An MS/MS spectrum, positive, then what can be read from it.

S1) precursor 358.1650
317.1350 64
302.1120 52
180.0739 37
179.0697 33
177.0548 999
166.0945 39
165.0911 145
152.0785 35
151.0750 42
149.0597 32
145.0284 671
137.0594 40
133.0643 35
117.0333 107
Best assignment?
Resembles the [M+H]+ spectrum of n-feruloyl-3-methoxytyramine (COc1cc(C=CC(O)=NCCc2ccc(O)c(OC)c2)ccc1O, m/z 344.1492); the precursor differs by +CH2. That gives C20H23NO5 ([M+H]+). Probably one more CH2 (methylated form or homolog); the site is not known. Treat the relationship as a lead only. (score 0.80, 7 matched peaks). Eluted at 411 s.
Peaks: m/z 177.0548 C10H9O3+ loss of C10H15NO2; m/z 165.0911 C10H13O2+ loss of C10H11NO3; m/z 151.0750 C9H11O2+; m/z 149.0597 C9H9O2+; m/z 145.0284 C9H5O2+; m/z 133.0643 C9H9O+; m/z 117.0333 C8H5O+

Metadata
Organism or sample type: Piper
Instrument: Orbitrap ID-X
Preparation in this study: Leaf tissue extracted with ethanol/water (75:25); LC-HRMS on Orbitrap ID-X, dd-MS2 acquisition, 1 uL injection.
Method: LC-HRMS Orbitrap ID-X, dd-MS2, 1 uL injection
Material: leaf
Extract: ethanol/water 75:25
Project: Piper Plants LC-HRMS Screening
Accession: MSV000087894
